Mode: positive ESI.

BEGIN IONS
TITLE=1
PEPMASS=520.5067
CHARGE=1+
88.1141 3
102.1278 6 C6H16N+
130.1597 8 C8H20N+
252.2709 6
256.2624 1
264.2702 80 C18H34N+
282.2804 9 C18H36NO+
313.2824 1
490.4838 1
490.5037 2
502.5024 10 C34H64NO+ (H2O lost)
503.3026 4
520.5063 100 precursor
END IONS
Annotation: [M+H-H2O]+ of Cer 18:1;O2/16:0, C34H67NO3 (rule-based lipid annotation). Double-bond positions are not determined. RT = 9.9 min

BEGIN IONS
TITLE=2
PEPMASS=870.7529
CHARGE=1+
237.2212 2
245.2258 2
261.2212 6 C18H29O+
263.2366 6 C18H31O+
311.2574 3
313.2737 2
317.2479 3
319.2631 2
337.2736 5 C21H37O3+
339.2903 3
523.4600 2
524.4728 2
525.4714 3
547.4697 4 C35H63O4+
549.4863 2
571.4695 48 C37H63O4+
573.4841 89
575.4996 53
577.5164 2
597.4848 42 C39H65O4+
599.4995 68
601.5154 40
603.5291 2
625.5145 3
835.7136 13 C55H95O5+ (H2O + NH3 lost)
853.7214 79
867.9658 5
870.7477 100 precursor
END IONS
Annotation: Formula only (level 4): ion C55H100NO6+; adduct uncertain. RT = 10.0 min

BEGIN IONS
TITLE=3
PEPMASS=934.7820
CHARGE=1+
102.1295 1
103.1323 1
132.1391 1
201.1662 1
339.2946 1
575.5066 1
587.5057 1 C38H67O4+
589.5176 17 C38H69O4+
601.5167 3 C39H69O4+
613.5290 1
615.5424 1
628.5967 1
635.4946 3 C41H65NO4+•
635.5239 1
637.5122 3
637.5378 1
647.4692 1
647.5095 2 C39H69NO6+•
649.5208 4 C43H69O4+
661.5074 1
847.6597 1
847.6907 1
852.7094 15 C54H94NO6+ (C6H10 lost)
916.7972 1
916.8701 1
917.7299 2
917.7637 2 C60H101O6+ (NH3 lost)
934.7795 100 precursor
END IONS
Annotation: The ion is C60H104NO6+. Likely class: Glycerolipids. Estimated probability 0.99. RT = 10.1 min

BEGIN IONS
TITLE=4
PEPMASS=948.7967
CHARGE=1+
201.1632 1
215.1791 1
263.2358 1
265.2543 1
295.2416 1 C22H31+
311.2386 1
313.2524 3 C22H33O+
337.2735 1 C21H37O3+
339.2883 2 C21H39O3+
369.2792 1
573.4821 1
575.4874 1
599.4988 2
601.5172 24 C39H69O4+
602.5212 1
603.5308 6
623.4995 1
625.5154 1
627.5278 1
649.5163 26 C43H69O4+
651.5319 25 C43H71O4+
653.5474 1
675.5292 1
677.5456 1
913.7619 2 C61H101O5+ (H2O + NH3 lost)
931.7725 22 C61H103O6+ (NH3 lost)
945.7719 1
948.7966 100 precursor
END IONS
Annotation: [M+NH4]+ of TG 58:8, C61H102O6 (rule-based lipid annotation). Sum composition; the individual chains are not resolved. RT = 10.2 min

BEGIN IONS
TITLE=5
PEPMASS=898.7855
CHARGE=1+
245.2264 4
261.2217 3
263.2365 9 C18H31O+
265.2523 4 C18H33O+
319.2628 3
337.2735 6 C21H37O3+
339.2890 7 C21H39O3+
525.4644 3
543.4736 2
552.5045 3
553.5080 3
573.4855 3
575.5016 3
599.4991 78
601.5143 100
602.5461 2
602.9348 2
603.1176 2
603.5247 21 C38H69NO4+•
617.5116 3
625.5115 3
627.5323 4 C41H71O4+
769.6409 2
783.6570 2
863.7442 13 C57H99O5+ (H2O + NH3 lost)
881.7528 88
895.9127 6
898.7797 87 precursor
END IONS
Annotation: Precursor ion composition C57H104NO6+; no structure assigned. RT = 10.2 min

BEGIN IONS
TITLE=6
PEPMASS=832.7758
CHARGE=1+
85.1048 1
184.0741 4
261.2266 1
281.2851 1
311.2632 1
509.4843 2
533.4931 13 C35H65O3+
535.5073 57 C35H67O3+
537.5239 25 C35H69O3+
547.4677 4
549.4888 2
551.5093 1
557.7109 2
559.5092 62 C37H67O3+
561.5239 58 C37H69O3+
563.5390 21 C37H71O3+
573.4880 25
575.5049 7 C37H67O4+
576.5104 1
587.5032 1
587.5341 5
589.5532 2
601.5169 2
797.7211 1
797.7505 1
815.7487 25 C53H99O5+ (NH3 lost)
815.8759 1
832.7721 100 precursor
END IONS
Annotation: Ion formula probably C53H102NO5+. RT = 10.5 min

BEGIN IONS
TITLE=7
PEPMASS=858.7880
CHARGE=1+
509.4860 6
533.4904 1
535.4966 4
535.5218 3
537.5246 6 C35H69O3+
537.5472 1
559.5078 24 C37H67O3+
561.5249 100 C37H69O3+
563.5407 48 C37H71O3+
571.4897 1
573.4899 6 C37H65O4+
575.4969 5
577.5081 1
585.5297 33
587.5425 12 C39H71O3+
589.5576 4 C39H73O3+
599.5045 25
600.5088 2
601.4834 1
601.5158 6 C39H69O4+
601.5522 2
613.5424 2
613.5697 3
823.7519 3
841.7665 49 C55H101O5+ (NH3 lost)
855.7402 3
855.7732 2
856.0602 1
END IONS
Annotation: The ion is C55H104NO5+. Likely class: Glycerolipids. Estimated probability 0.93. RT = 10.6 min

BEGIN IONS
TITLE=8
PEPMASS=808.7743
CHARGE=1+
184.0733 11 C9H12O4+•
509.4891 13
521.4470 1
535.5089 100 C35H67O3+
537.5229 69 C35H69O3+
549.4854 22
551.5009 2
563.5386 17 C37H71O3+
565.5536 2
577.5156 1
625.5464 1
748.5609 7
749.5056 1
791.7468 16 C51H99O5+ (NH3 lost)
808.7753 49 precursor
END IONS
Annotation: C51H102NO5+; most likely C51H98O5 as [M+NH4]+. No structure assigned. Likely class: Glycerolipids. Estimated probability 1.00. RT = 10.7 min

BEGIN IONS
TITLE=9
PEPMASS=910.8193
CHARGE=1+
313.2520 5 C22H33O+
563.5389 100 C37H71O3+
565.5537 12 C37H73O3+
589.5529 2
611.5382 46 C41H71O3+
625.5183 2
627.5336 2
637.5552 3
639.5672 2
651.5328 21
653.5477 2
893.7944 52 C59H105O5+ (NH3 lost)
END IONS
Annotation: Ion formula probably C59H108NO5+. RT = 10.7 min

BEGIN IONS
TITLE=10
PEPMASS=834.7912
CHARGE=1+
184.0729 3
535.5084 8 C35H67O3+
537.5226 64 C35H69O3+
547.4726 1
549.4827 2
551.5051 1
561.5233 100 C37H69O3+
563.5375 17 C37H71O3+
565.5512 3
575.5020 23
577.5181 3
589.5545 3
817.7637 11 C53H101O5+ (NH3 lost)
834.7878 55 precursor
END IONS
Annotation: C53H104NO5+; most likely C53H100O5 as [M+NH4]+. No structure assigned. Estimated probability 1.00. RT = 10.8 min

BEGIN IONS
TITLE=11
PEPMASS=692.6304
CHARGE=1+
133.0983 2
135.1168 5 C10H15+
147.1156 3
161.1360 4
173.1268 1
184.0726 6
215.1817 4
233.2301 1
245.2231 2
247.2353 3
287.2827 2
356.9755 1
368.1836 1
369.3527 100 C27H45+
370.3526 2
397.3858 2
414.2688 3
551.5095 4
577.5174 12
636.0827 1
657.3577 2
675.6071 2
675.6364 2
675.7098 2
692.6335 47 precursor
END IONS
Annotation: cholesteryl ester; CE 20:3; C47H78O2; [M+NH4]+. Double-bond position and branching are not determined. RT = 10.8 min

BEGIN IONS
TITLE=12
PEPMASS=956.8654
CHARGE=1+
573.4872 3 C37H65O4+
575.5018 1 C37H67O4+
579.5352 1
599.5020 10 C39H67O4+
601.5161 6 C39H69O4+
603.5339 1 C39H71O4+
605.5483 1
607.5662 1
627.5327 3 C41H71O4+
629.5495 3 C41H73O4+
631.5653 2 C41H75O4+
633.5810 3 C41H77O4+
655.5638 4 C43H75O4+
657.5785 11 C43H77O4+
659.5952 24 C43H79O4+
661.6111 2 C43H81O4+
683.5959 3 C45H79O4+
685.6124 2 C45H81O4+
687.6291 1
871.7676 8 C55H101NO6+•
921.8251 1 C61H109O5+ (H2O + NH3 lost)
939.8354 12 C61H111O6+ (NH3 lost)
953.8016 1
956.8617 100 precursor
END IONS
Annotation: The ion is C61H114NO6+. Likely class: Glycerolipids. Estimated probability 1.00. RT = 10.9 min

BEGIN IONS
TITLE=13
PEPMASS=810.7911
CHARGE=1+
184.0722 6
509.4907 2
537.5242 100 C35H69O3+
551.5013 15
565.5572 5 C37H73O3+
750.5764 1
793.7640 10 C51H101O5+ (NH3 lost)
810.7919 27 precursor
END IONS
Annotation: Ion formula probably C51H104NO5+. RT = 10.9 min

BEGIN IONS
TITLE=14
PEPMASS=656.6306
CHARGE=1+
147.1179 2
159.1192 2
161.1305 2
183.1705 1
229.1906 3
243.2150 2
245.2277 1
252.9795 3
281.0125 2
285.2522 2
309.0434 9
337.0876 2
369.3501 100 C27H45+
383.3153 2
439.3775 13
467.4222 3
495.4239 2
549.2717 2
549.3035 2
591.3657 10
591.3979 4
621.3977 3
621.4354 2
639.4298 3
656.6284 11 precursor
END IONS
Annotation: cholesteryl ester; CE 17:0; C44H78O2; [M+NH4]+. Branching and the place of the chain on the backbone are not determined. RT = 11.0 min

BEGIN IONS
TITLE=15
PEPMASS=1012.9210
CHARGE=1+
599.5027 10 C39H67O4+
601.5177 1
627.5339 6 C41H71O4+
687.6273 2 C45H83O4+
689.6437 4 C45H85O4+
711.6274 1
713.6426 5 C47H85O4+
715.6548 24
717.6703 1
739.6567 1
741.6724 1
927.8325 1
977.8891 1 C65H117O5+ (H2O + NH3 lost)
995.8981 10 C65H119O6+ (NH3 lost)
1012.9254 100 precursor
END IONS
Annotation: Level 3: TG 62:4 | C65H118O6 | [M+NH4]+. RT = 11.4 min

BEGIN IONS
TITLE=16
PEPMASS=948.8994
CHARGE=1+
521.4580 1
535.4714 2 C34H63O4+
549.4872 6 C35H65O4+
563.5005 5 C36H67O4+
577.5192 3 C37H69O4+
603.5339 1
647.5974 1 C42H79O4+
649.6118 8 C42H81O4+
661.6114 2 C43H81O4+
663.6265 4 C43H83O4+
675.6269 13 C44H83O4+
677.6437 21 C44H85O4+
689.6406 4 C45H85O4+
691.6631 2 C45H87O4+
703.6578 3 C46H87O4+
705.6724 1 C46H89O4+
913.9611 1
931.8799 1
945.8659 1
948.8928 100 precursor
END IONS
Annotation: Lipid: TG 57:1 (C60H114O6, [M+NH4]+). Sum composition; the individual chains are not resolved. RT = 11.4 min

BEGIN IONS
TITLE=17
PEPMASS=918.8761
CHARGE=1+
561.5224 7 C37H69O3+
563.5471 1
565.5682 2
575.4884 1
575.5093 3
577.5328 2
589.5567 9 C39H73O3+
591.5691 6 C39H75O3+
593.5803 2
593.6014 1
603.5314 8
617.5861 17 C41H77O3+
619.6051 25 C41H79O3+
621.6161 56 C41H81O3+
631.5716 4
633.5923 2
645.6191 27 C43H81O3+
647.6373 6 C43H83O3+
659.6014 5
833.6519 2
836.6570 4
836.6937 1
883.9317 1
883.9706 2
901.8568 6 C59H113O5+ (NH3 lost)
901.9481 3
901.9874 1
918.8806 100 precursor
END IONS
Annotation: Ion formula probably C59H116NO5+. RT = 11.5 min

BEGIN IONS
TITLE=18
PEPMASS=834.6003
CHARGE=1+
184.0728 13 C5H15NO4P+
207.9971 1
649.5180 3
651.5302 1
747.4976 1 C43H72O8P+ (C5H13N lost)
775.5328 1 C45H76O8P+ (C3H9N lost)
834.6004 100 precursor
END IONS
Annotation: C48H85NO8P+; most likely C48H84NO8P as [M+H]+. No structure assigned. Likely class: Glycerophospholipids. Estimated probability 0.95. RT = 12.9 min

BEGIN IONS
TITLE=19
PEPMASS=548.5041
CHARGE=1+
88.1132 10
102.1286 9
107.0499 18 C7H7O+
121.0671 1
149.0603 39 C9H9O2+
163.1117 6 C11H15O+
167.0693 19
204.9795 1
205.1159 3
219.1698 4
317.1056 5
341.3056 1
414.2725 2
419.3503 98 C27H47O3+
468.3891 2
475.4142 100 C31H55O3+ (C4H11N lost)
489.2535 10
507.2311 1
531.2902 2
531.3340 2
531.3682 3
531.4154 2
531.4797 14 C35H63O3+ (NH3 lost)
548.5006 94 precursor
END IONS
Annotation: The ion is C35H66NO3+. Likely class: Fatty Acyls. Estimated probability 1.00. RT = 14.7 min

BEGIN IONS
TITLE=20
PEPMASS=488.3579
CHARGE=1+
88.1121 7
89.0611 2
102.1273 1
121.0658 2 C8H9O+
133.0832 1
165.0940 2
209.1168 3 C12H17O3+
277.2194 2
359.2084 13 C18H31O7+
471.3328 33 C26H47O7+ (NH3 lost)
471.4043 1
488.3584 100 precursor
END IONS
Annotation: The ion is C26H50NO7+. Likely class: Benzene and substituted derivatives. Estimated probability 0.99. RT = 15.5 min

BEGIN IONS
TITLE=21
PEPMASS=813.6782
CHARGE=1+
184.0727 21 C5H15NO4P+
197.0807 1
342.3106 1
627.5330 2
628.5369 9
754.4901 1
795.6710 1 C47H92N2O5P+ (H2O lost)
796.6215 1
813.6807 100 precursor
END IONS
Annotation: C47H94N2O6P+; most likely C47H93N2O6P as [M+H]+. No structure assigned. Likely class: Sphingolipids. Estimated probability 0.94. RT = 15.9 min

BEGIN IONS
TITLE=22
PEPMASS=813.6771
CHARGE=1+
184.0731 21 C5H15NO4P+
197.0795 1
342.3087 1
627.5379 1
628.5369 11
672.5096 1
795.6788 1 C47H92N2O5P+ (H2O lost)
796.6423 1
813.6833 100 precursor
END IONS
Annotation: C47H94N2O6P+; most likely C47H93N2O6P as [M+H]+. No structure assigned. Likely class: Sphingolipids. Estimated probability 0.94. RT = 17.0 min

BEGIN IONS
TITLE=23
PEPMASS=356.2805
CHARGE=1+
57.0725 4
88.1134 21
98.9767 2
100.1138 6
102.1288 6
121.0650 14 C8H9O+
165.0914 25 C10H13O2+
227.1272 75 C12H19O4+
249.1790 3
253.1404 8
256.9651 31
339.2520 15 C20H35O4+ (NH3 lost)
356.2788 100 precursor
END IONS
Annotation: C20H38NO4+; most likely C20H34O4 as [M+NH4]+. No structure assigned. Estimated probability 0.92. RT = 18.6 min.
Candidates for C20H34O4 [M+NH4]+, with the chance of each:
- 0.60 CC(C)(C)CC(C)(C)c1ccc(OCCOCCOCCO)cc1
- 0.40 something else

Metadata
Run type: pooled QC
Data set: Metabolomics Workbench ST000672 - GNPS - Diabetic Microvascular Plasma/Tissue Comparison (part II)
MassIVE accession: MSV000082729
